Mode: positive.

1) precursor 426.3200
TALL, > 40 %: 355.263 [C24H35O2+ (H9NO3 lost)] 373.274 [C24H37O3+ (2 H2O + NH3 lost)] | MEDIUM, 10–40 %: 356.267 109.101 [C8H13+] 159.117 [C12H15+] 95.086 [C7H11+] 81.070 [C6H9+] 145.101 [C11H13+] 107.086 [C8H11+] 121.101 337.253 [C24H33O+ (H11NO4 lost)] 147.117 [C11H15+] 374.278 133.101 213.164 [C16H21+] 93.070 [C7H9+] 161.133 [C12H17+] 119.086 [C9H11+]
cholic acid, CC(CCC(=O)O)C1CCC2C3C(O)CC4CC(O)CCC4(C)C3CC(O)C12C or a close isomer (C24H40O5, [M+NH4]+). Likely class: Steroids and steroid derivatives. Retention time: 4.3 min.
Structure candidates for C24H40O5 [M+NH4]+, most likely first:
- cholic acid, CC(CCC(=O)O)C1CCC2C3C(O)CC4CC(O)CCC4(C)C3CC(O)C12C, p=0.43
- Muricholic acid, CC(CCC(=O)O)C1CCC2C3C(O)C(O)C4CC(O)CCC4(C)C3CCC12C, p=0.10
- CC(CCC(=O)O)C1C(O)CC2C3C(O)CC4CCCCC4(C)C3CC(O)C21C, p=0.07
- CC(CCC(=O)O)C1CC(O)C2C3CCC4CC(O)CCC4(C)C3C(O)CC12C, p=0.05
- 1,3,12-Trihydroxycholan-24-oic acid, CC(CCC(=O)O)C1CCC2C3CCC4CC(O)CC(O)C4(C)C3CC(O)C12C, p=0.04
- none of these, p=0.31

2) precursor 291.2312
TALL, > 40 %: 149.133 [C11H17+ (C8H14O2 lost)] 135.117 [C10H15+ (C9H16O2 lost)] 95.086 [C7H11+ (C12H20O2 lost)] 81.070 [C6H9+] 273.220 [C19H29O+ (H2O lost)] 255.210 [C19H27+ (2 H2O lost)] | MEDIUM, 10–40 %: 121.101 109.101 [C8H13+ (C11H18O2 lost)] 93.070 [C7H9+ (C12H22O2 lost)] 107.086 [C8H11+ (C11H20O2 lost)] 291.230 [C19H31O2+ precursor] 147.117 [C11H15+ (C8H16O2 lost)] 139.111 [C9H15O+ (C10H16O lost)] 161.133 [C12H17+ (C7H14O2 lost)] 159.117 [C12H15+ (C7H16O2 lost)] 133.101 191.143 [C13H19O+ (C6H12O lost)] 209.154 [C13H21O2+ (C6H10 lost)]
The ion is C19H31O2+. Retention time: 4.3 min.

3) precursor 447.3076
TALL, > 40 %: 429.300 [C27H41O4+ (H2O lost)] 411.289 [C27H39O3+ (2 H2O lost)] 95.086 [C7H11+] 147.117 [C11H15+] 447.308 [C27H43O5+ precursor] 81.070 [C6H9+] 109.101 [C8H13+] 107.086 [C8H11+] | MEDIUM, 10–40 %: 281.226 [C21H29+ (C6H14O5 lost)] 383.295 [C26H39O2+ (CH2O2 + H2O lost)] 121.101 145.101 [C11H13+] 133.101 353.248 [C24H33O2+ (C3H10O3 lost)] 123.117 [C9H15+] 119.086 [C9H11+] 430.304 159.117 [C12H15+]
The ion is C27H43O5+. Retention time: 4.3 min.

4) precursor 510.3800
TALL, > 40 %: 439.322 [C29H43O3+ (H9NO3 lost)] 457.335 109.101 [C8H13+] 95.086 [C7H11+] 81.070 [C6H9+] 421.311 [C29H41O2+ (H11NO4 lost)] 121.101 165.091 [C10H13O2+] 135.117 [C10H15+] 93.070 [C7H9+] 119.086 [C9H11+] 149.096 [C10H13O+] 145.101 [C11H13+] | MEDIUM, 10–40 %: 107.086 [C8H11+] 159.116 [C12H15+] 123.117 [C9H15+] 147.117 [C11H15+] 69.070 [C5H9+]
Likely formula C29H48O6 ([M+NH4]+, ion C29H52NO6+). Retention time: 4.3 min.

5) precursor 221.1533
TALL, > 40 %: 221.154 [C14H21O2+ precursor] 93.070 [C7H9+ (C7H12O2 lost)] 203.143 [C14H19O+ (H2O lost)] 161.133 [C12H17+ (C2H4O2 lost)] | MEDIUM, 10–40 %: 175.148 [C13H19+ (CH2O2 lost)] 185.133 [C14H17+ (2 H2O lost)] 119.085 [C9H11+ (C5H10O2 lost)] 107.086 [C8H11+ (C6H10O2 lost)] 178.123 79.054 [C6H7+ (C8H14O2 lost)] 119.049 [C8H7O+ (C6H14O lost)] 163.039 91.054 [C7H7+ (C7H14O2 lost)] 95.086 [C7H11+ (C7H10O2 lost)] 81.070 [C6H9+ (C8H12O2 lost)] 58.066 67.055 [C5H7+ (C9H14O2 lost)] 121.101
The ion is C14H21O2+. Retention time: 4.3 min.

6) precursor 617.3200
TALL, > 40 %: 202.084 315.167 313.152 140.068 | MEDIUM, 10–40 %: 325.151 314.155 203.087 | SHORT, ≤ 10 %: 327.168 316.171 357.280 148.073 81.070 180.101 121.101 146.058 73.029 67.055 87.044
No confident match or formula. Retention time: 4.3 min.

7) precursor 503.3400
TALL, > 40 %: 503.337 [C30H47O6+ precursor] | MEDIUM, 10–40 %: 109.101 [C8H13+] 81.070 [C6H9+] 95.086 [C7H11+] 107.085 [C8H11+] 121.101 133.101 145.102 [C11H13+] 93.070 [C7H9+] 119.086 [C9H11+] 149.096 [C10H13O+] 173.133 [C13H17+] 105.070 [C8H9+] 159.117 [C12H15+] 161.133 [C12H17+] 135.081 [C9H11O+] | SHORT, ≤ 10 %: 123.081 [C8H11O+] 147.117 [C11H15+]
The ion is C30H47O6+. Retention time: 4.4 min.

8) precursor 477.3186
TALL, > 40 %: 441.299 [C28H41O4+ (2 H2O lost)] 423.288 [C28H39O3+ (3 H2O lost)] 109.101 [C8H13+] 97.101 [C7H13+] 395.295 [C27H39O2+ (CH6O4 lost)] | MEDIUM, 10–40 %: 95.086 [C7H11+] 107.086 [C8H11+] 459.310 [C28H43O5+ (H2O lost)] 81.070 [C6H9+] 442.303 424.292 159.117 [C12H15+] 149.096 [C10H13O+] 253.195 [C19H25+] 413.306 [C27H41O3+ (CH2O2 + H2O lost)] 157.102 [C12H13+] 197.132 [C15H17+] 121.101
The ion is C28H45O6+. Retention time: 4.4 min.

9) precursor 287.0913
TALL, > 40 %: 287.091 [C16H15O5+ precursor] 167.034 [C8H7O4+ (C8H8O lost)] 147.044 [C9H7O2+ (C7H8O3 lost)] | SHORT, ≤ 10 %: 148.048 81.070 168.037 95.086 109.101 119.049 [C8H7O+ (C8H8O4 lost)] 121.101 107.086 133.101 269.226 69.070 147.117 241.196 185.045 159.117
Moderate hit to Sakuranetin, COc1cc(O)c2c(c1)OC(c1ccc(O)cc1)CC2=O; C16H14O5 as [M+H]+. The formula is firmer than the structure. (Flavonoids). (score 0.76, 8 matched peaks). Retention time: 4.4 min.

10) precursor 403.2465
TALL, > 40 %: 403.249 [C24H35O5+ precursor] 95.086 [C7H11+] 339.232 [C23H31O2+ (CH2O2 + H2O lost)] | MEDIUM, 10–40 %: 81.070 [C6H9+] 93.070 [C7H9+] 109.101 [C8H13+] 149.096 [C10H13O+] 357.242 [C23H33O3+ (CH2O2 lost)] 145.101 [C11H13+] 107.086 [C8H11+] 121.101 133.101 159.117 [C12H15+] 199.148 [C15H19+] 385.238 [C24H33O4+ (H2O lost)] 135.117 [C10H15+] 147.117 [C11H15+] 340.236
Likely formula C24H34O5 ([M+H]+, ion C24H35O5+). Retention time: 4.4 min.

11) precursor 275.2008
TALL, > 40 %: 275.200 [C18H27O2+ precursor] | MEDIUM, 10–40 %: 135.117 [C10H15+ (C8H12O2 lost)] 95.086 [C7H11+ (C11H16O2 lost)] 133.101 147.117 [C11H15+ (C7H12O2 lost)] 161.133 [C12H17+ (C6H10O2 lost)] 121.101 107.086 [C8H11+ (C10H16O2 lost)] 93.070 [C7H9+ (C11H18O2 lost)] 257.190 [C18H25O+ (H2O lost)] 179.107 [C11H15O2+ (C7H12 lost)] 119.086 [C9H11+ (C9H16O2 lost)] 81.070 [C6H9+ (C12H18O2 lost)] 175.148 [C13H19+ (C5H8O2 lost)] 239.180 [C18H23+ (2 H2O lost)] 109.101 [C8H13+ (C10H14O2 lost)] 105.070 [C8H9+ (C10H18O2 lost)] 215.180 [C16H23+ (C2H4O2 lost)]
The ion is C18H27O2+. Retention time: 4.5 min.

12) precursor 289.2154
TALL, > 40 %: 289.216 [C19H29O2+ precursor] | MEDIUM, 10–40 %: 95.086 [C7H11+ (C12H18O2 lost)] 147.117 [C11H15+ (C8H14O2 lost)] 107.086 [C8H11+ (C11H18O2 lost)] 121.101 109.101 [C8H13+ (C11H16O2 lost)] 149.132 [C11H17+ (C8H12O2 lost)] 81.070 [C6H9+] 161.133 [C12H17+ (C7H12O2 lost)] 133.101 175.148 [C13H19+ (C6H10O2 lost)] 93.070 [C7H9+ (C12H20O2 lost)] 135.117 [C10H15+ (C9H14O2 lost)] | SHORT, ≤ 10 %: 119.086 [C9H11+ (C10H18O2 lost)] 181.122 [C11H17O2+ (C8H12 lost)] 193.122 [C12H17O2+ (C7H12 lost)] 271.205 [C19H27O+ (H2O lost)] 118.123
The ion is C19H29O2+. Retention time: 4.5 min.

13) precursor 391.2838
TALL, > 40 %: 327.268 [C23H35O+ (CH2O2 + H2O lost)] 215.180 [C16H23+ (C8H16O4 lost)] 355.263 [C24H35O2+ (2 H2O lost)] 373.274 [C24H37O3+ (H2O lost)] | MEDIUM, 10–40 %: 309.257 [C23H33+ (CH6O4 lost)] 328.271 121.101 337.252 [C24H33O+ (3 H2O lost)] 147.117 [C11H15+] 107.086 [C8H11+] 201.164 [C15H21+ (C9H18O4 lost)] 95.086 [C7H11+] 161.133 [C12H17+] 356.267 374.277 159.117 [C12H15+] 133.101 145.101 [C11H13+]
Neutral formula C24H38O4 ([M+H]+); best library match 12-Ketolithocholic acid, SMILES CC(CCC(=O)O)C1CCC2C3CCC4CC(O)CCC4(C)C3CC(=O)C12C. Retention time: 4.5 min.

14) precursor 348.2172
TALL, > 40 %: 285.185 [C19H25O2+ (CH5NO2 lost)] 203.107 [C13H15O2+ (C7H15NO2 lost)] | MEDIUM, 10–40 %: 109.101 [C8H13+] 286.188 348.218 [C20H30NO4+ precursor] 239.180 [C18H23+ (C2H7NO4 lost)] | SHORT, ≤ 10 %: 189.091 [C12H13O2+ (C8H17NO2 lost)] 255.211 [C19H27+ (CH3NO4 lost)] 157.101 [C12H13+ (C8H17NO4 lost)] 204.110 95.086 [C7H11+] 149.096 [C10H13O+ (C10H17NO3 lost)] 329.247 215.107 [C14H15O2+ (C6H15NO2 lost)] 163.076 [C10H11O2+ (C10H19NO2 lost)] 143.086 [C11H11+] 135.117 121.101
Likely formula C20H26O4 ([M+NH4]+, ion C20H30NO4+). Likely class: Prenol lipids. Retention time: 4.6 min.
Structure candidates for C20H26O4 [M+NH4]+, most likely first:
- CC(C(=O)O)c1ccc2c(c1)CCC1C(C)(C(=O)O)CCCC21C, p=0.36
- none of these, p=0.64

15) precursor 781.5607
TALL, > 40 %: 373.274 [C24H37O3+] 355.263 [C24H35O2+] 391.284 [C24H39O4+] | MEDIUM, 10–40 %: 159.117 [C12H15+] 374.277 356.267 337.252 [C24H33O+] 392.288 | SHORT, ≤ 10 %: 105.070 [C8H9+] 133.101 161.133 [C12H17+] 173.133 [C13H17+] 145.101 [C11H13+] 319.242 [C24H31+] 199.148 [C15H19+] 213.164 [C16H21+] 81.070 [C6H9+] 147.117 [C11H15+]
The ion is C48H77O8+. Likely class: Steroids and steroid derivatives. Retention time: 4.6 min.

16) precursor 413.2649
TALL, > 40 %: 355.263 413.266 [C24H38NaO4+ precursor] 337.252 | MEDIUM, 10–40 %: 159.117 [C12H15+] 373.274 319.242 147.117 [C11H15+] | SHORT, ≤ 10 %: 145.101 [C11H13+] 133.101 161.133 [C12H17+] 95.086 [C7H11+] 173.133 [C13H17+] 107.086 [C8H11+] 81.070 [C6H9+] 213.164 [C16H21+] 121.101 135.117 [C10H15+] 151.112 [C10H15O+]
The ion is C24H38NaO4+. Likely class: Steroids and steroid derivatives. Retention time: 4.6 min.

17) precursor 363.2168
TALL, > 40 %: 189.127 [C13H17O+ (C8H14O4 lost)] 161.133 [C12H17+] | MEDIUM, 10–40 %: 165.055 [C9H9O3+ (C12H22O2 lost)] 105.070 [C8H9+] 147.117 [C11H15+] 81.070 [C6H9+] 207.138 [C13H19O2+ (C8H12O3 lost)] 190.131 119.086 [C9H11+] 57.070 [C4H9+] 93.070 [C7H9+] 139.075 [C8H11O2+] 107.086 [C8H11+] 95.086 [C7H11+] | SHORT, ≤ 10 %: 149.023 [C8H5O3+] 327.195 [C21H27O3+ (2 H2O lost)] 179.143 [C12H19O+ (C9H12O4 lost)] 171.117 [C13H15+ (C8H16O5 lost)]
Likely formula C21H30O5 ([M+H]+, ion C21H31O5+). Retention time: 4.6 min.

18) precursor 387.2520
TALL, > 40 %: 369.243 [C24H33O3+ (H2O lost)] 149.096 [C10H13O+] 387.253 [C24H35O4+ precursor] 145.101 [C11H13+] 191.106 [C12H15O2+ (C12H20O2 lost)] 163.112 [C11H15O+] 351.231 [C24H31O2+ (2 H2O lost)] 323.237 [C23H31O+ (CH2O2 + H2O lost)] 81.070 [C6H9+] 95.086 [C7H11+] 175.112 [C12H15O+] | MEDIUM, 10–40 %: 121.101 370.245 165.091 [C10H13O2+] 135.080 [C9H11O+] 109.101 [C8H13+] 93.070 [C7H9+] 119.086 [C9H11+]
The ion is C24H35O4+. Likely class: Steroids and steroid derivatives. Retention time: 4.7 min.

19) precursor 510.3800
TALL, > 40 %: 439.321 [C29H43O3+ (H9NO3 lost)] 421.310 [C29H41O2+ (H11NO4 lost)] 457.331 [C29H45O4+ (2 H2O + NH3 lost)] 95.086 [C7H11+] | MEDIUM, 10–40 %: 109.101 [C8H13+] 149.096 [C10H13O+] 422.315 81.070 [C6H9+] 440.324 107.085 [C8H11+] 165.091 [C10H13O2+] 159.117 [C12H15+] 145.101 [C11H13+] 123.117 [C9H15+] 121.101 251.179 [C19H23+] 269.190 [C19H25O+] 135.117 [C10H15+]
Likely formula C29H48O6 ([M+NH4]+, ion C29H52NO6+). Retention time: 4.7 min.

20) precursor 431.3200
TALL, > 40 %: 373.274 [C24H37O3+ (C3H6O lost)] 175.112 [C12H15O+] 413.306 [C27H41O3+ (H2O lost)] 135.081 [C9H11O+] | MEDIUM, 10–40 %: 95.086 [C7H11+] 109.101 [C8H13+] 395.294 [C27H39O2+ (2 H2O lost)] 81.070 [C6H9+] 431.323 357.280 [C24H37O2+ (C3H6O2 lost)] 121.101 189.128 [C13H17O+] 147.117 [C11H15+] 159.117 [C12H15+] 107.086 [C8H11+] 161.133 [C12H17+] 119.086 [C9H11+] 355.264 [C24H35O2+ (C3H8O2 lost)]
The ion is C27H43O4+. Likely class: Steroids and steroid derivatives. Retention time: 4.7 min.

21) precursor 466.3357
TALL, > 40 %: 75.027 [C3H7S+] 448.324 [C27H46NO2S+ (H2O lost)] | MEDIUM, 10–40 %: 430.314 [C27H44NOS+ (2 H2O lost)] 92.053 [C3H10NS+] 449.329 339.268 [C24H35O+ (C3H13NO2S lost)] 431.318 135.117 [C10H15+] 95.086 [C7H11+] | SHORT, ≤ 10 %: 107.086 [C8H11+] 121.101 161.133 [C12H17+] 413.306 [C24H45O3S+ (C3H3N lost)] 159.117 [C12H15+] 147.117 [C11H15+] 109.101 [C8H13+] 175.112 [C12H15O+] 215.180 [C16H23+]
Likely formula C27H47NO3S ([M+H]+, ion C27H48NO3S+). Likely class: Steroids and steroid derivatives. Retention time: 4.8 min.
Structure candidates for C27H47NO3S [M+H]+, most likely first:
- CSCCNC(=O)CCC(C)C1CCC2C3CCC4CC(O)CCC4(C)C3CC(O)C12C, p=0.16
- CSCCNC(=O)CCC(C)C1CCC2C3C(O)CC4CC(O)CCC4(C)C3CCC12C, p=0.11
- CSCCNC(=O)CCC(C)C1CCC2C3CC(O)C4CC(O)CCC4(C)C3CCC12C (in silico), p=0.03
- none of these, p=0.70

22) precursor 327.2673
TALL, > 40 %: 327.268 [C23H35O+ precursor] 309.257 [C23H33+ (H2O lost)] 215.180 [C16H23+ (C7H12O lost)] 161.133 [C12H17+ (C11H18O lost)] | MEDIUM, 10–40 %: 147.117 [C11H15+ (C12H20O lost)] 201.164 [C15H21+ (C8H14O lost)] 98.984 107.086 [C8H11+] 149.133 [C11H17+ (C12H18O lost)] 310.261 81.070 [C6H9+] 95.086 [C7H11+] 145.101 [C11H13+ (C12H22O lost)] 121.101 199.148 [C15H19+ (C8H16O lost)] 159.117 [C12H15+ (C11H20O lost)] 133.101 148.120
The ion is C23H35O+. Likely class: Steroids and steroid derivatives. Retention time: 4.8 min.

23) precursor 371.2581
TALL, > 40 %: 147.117 [C11H15+] 325.252 [C23H33O+ (CH2O2 lost)] | MEDIUM, 10–40 %: 145.101 [C11H13+] 371.258 [C24H35O3+ precursor] 326.256 353.248 [C24H33O2+ (H2O lost)] 307.241 [C23H31+ (CH2O2 + H2O lost)] 199.148 [C15H19+ (C9H16O3 lost)] 335.237 [C24H31O+ (2 H2O lost)] 211.148 [C16H19+ (C8H16O3 lost)] 161.133 [C12H17+] 165.128 [C11H17O+] 213.164 [C16H21+ (C8H14O3 lost)] 148.120 | SHORT, ≤ 10 %: 159.117 [C12H15+] 105.070 [C8H9+] 133.101 107.086 [C8H11+]
The ion is C24H35O3+. Likely class: Steroids and steroid derivatives. Retention time: 4.8 min.

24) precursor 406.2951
TALL, > 40 %: 371.258 [C24H35O3+ (H2O + NH3 lost)] 325.252 [C23H33O+ (CH7NO3 lost)] | MEDIUM, 10–40 %: 147.117 [C11H15+] 372.262 353.248 [C24H33O2+ (2 H2O + NH3 lost)] 389.269 [C24H37O4+ (NH3 lost)] 326.256 145.101 [C11H13+] | SHORT, ≤ 10 %: 335.237 [C24H31O+ (H9NO3 lost)] 307.241 [C23H31+ (CH9NO4 lost)] 390.272 354.251 165.127 [C11H17O+] 161.133 [C12H17+] 213.164 [C16H21+ (C8H19NO4 lost)] 199.148 211.148 148.120
Likely formula C24H36O4 ([M+NH4]+, ion C24H40NO4+). Likely class: Steroids and steroid derivatives. Retention time: 4.8 min.
Structure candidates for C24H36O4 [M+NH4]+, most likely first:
- 3,12-Diketocholanic acid, CC(CCC(=O)O)C1CCC2C3CCC4CC(=O)CCC4(C)C3CC(=O)C12C, p=0.45
- 3,7-Diketocholanic acid, CC(CCC(=O)O)C1CCC2C3C(=O)CC4CC(=O)CCC4(C)C3CCC12C, p=0.07
- none of these, p=0.48

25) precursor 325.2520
TALL, > 40 %: 325.252 [C23H33O+ precursor] 147.117 [C11H15+ (C12H18O lost)] | MEDIUM, 10–40 %: 145.101 [C11H13+ (C12H20O lost)] 307.241 [C23H31+ (H2O lost)] | SHORT, ≤ 10 %: 199.148 [C15H19+ (C8H14O lost)] 213.164 [C16H21+ (C7H12O lost)] 161.133 [C12H17+ (C11H16O lost)] 148.120 107.086 [C8H11+] 215.179 [C16H23+ (C7H10O lost)] 159.117 [C12H15+ (C11H18O lost)] 165.127 [C11H17O+ (C12H16 lost)] 95.086 [C7H11+] 308.245 105.070 [C8H9+] 211.148 [C16H19+ (C7H14O lost)] 109.101 [C8H13+] 197.132 [C15H17+ (C8H16O lost)]
The ion is C23H33O+. Retention time: 4.8 min.

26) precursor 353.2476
TALL, > 40 %: 353.248 [C24H33O2+ precursor] | MEDIUM, 10–40 %: 335.237 [C24H31O+ (H2O lost)] 211.148 [C16H19+ (C8H14O2 lost)] 307.241 [C23H31+ (CH2O2 lost)] 119.086 [C9H11+] 199.148 [C15H19+ (C9H14O2 lost)] | SHORT, ≤ 10 %: 145.101 [C11H13+] 147.117 [C11H15+] 336.240 243.138 [C16H19O2+ (C8H14 lost)] 107.086 [C8H11+] 109.101 [C8H13+] 95.086 [C7H11+] 197.133 [C15H17+ (C9H16O2 lost)] 133.101 229.159 [C16H21O+ (C8H12O lost)] 159.117 [C12H15+ (C12H18O2 lost)] 185.132 [C14H17+ (C10H16O2 lost)]
The ion is C24H33O2+. Retention time: 4.8 min.

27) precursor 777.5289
TALL, > 40 %: 371.258 [C24H35O3+] 325.252 [C23H33O+] | MEDIUM, 10–40 %: 147.117 [C11H15+] 389.269 [C24H37O4+] 372.262 353.248 [C24H33O2+] 326.256 | SHORT, ≤ 10 %: 335.237 [C24H31O+] 145.101 [C11H13+] 387.214 388.217 307.241 [C23H31+] 390.272 165.127 [C11H17O+] 354.251 213.164 161.133 199.148
The ion is C48H73O8+. Likely class: Steroids and steroid derivatives. Retention time: 4.8 min.

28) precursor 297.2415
TALL, > 40 %: 279.232 [C18H31O2+ (H2O lost)] 99.081 [C6H11O+ (C12H22O2 lost)] 71.086 [C5H11+] 81.070 [C6H9+] 95.086 [C7H11+] 147.117 [C11H15+ (C7H18O3 lost)] 67.055 [C5H7+] | MEDIUM, 10–40 %: 109.101 [C8H13+ (C10H20O3 lost)] 261.221 [C18H29O+ (2 H2O lost)] 232.122 121.101 135.117 [C10H15+ (C8H18O3 lost)] 280.235 83.086 [C6H11+] 107.086 [C8H11+ (C10H22O3 lost)] 223.117 243.211 [C18H27+ (3 H2O lost)] 69.070 [C5H9+]
The ion is C18H33O3+. Retention time: 4.8 min.

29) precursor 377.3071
TALL, > 40 %: 341.284 [C24H37O+ (2 H2O lost)] 85.065 [C5H9O+] 95.086 [C7H11+] 359.296 [C24H39O2+ (H2O lost)] 109.101 [C8H13+] | MEDIUM, 10–40 %: 135.117 [C10H15+] 81.070 [C6H9+] 107.086 [C8H11+] 147.117 [C11H15+] 159.117 [C12H15+] 213.164 342.287 215.179 [C16H23+ (C8H18O3 lost)] 121.101 145.101 [C11H13+] 119.086 [C9H11+] 241.195 161.133 [C12H17+]
The ion is C24H41O3+. Retention time: 4.9 min.

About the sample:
Organism or sample type: Rattus norvegicus
Instrument: Q Exactive
Preparation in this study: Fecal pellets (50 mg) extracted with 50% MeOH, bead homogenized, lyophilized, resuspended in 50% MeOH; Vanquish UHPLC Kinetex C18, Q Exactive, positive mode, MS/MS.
Sample metadata: material: feces
Dataset: ONR RatStudy
MassIVE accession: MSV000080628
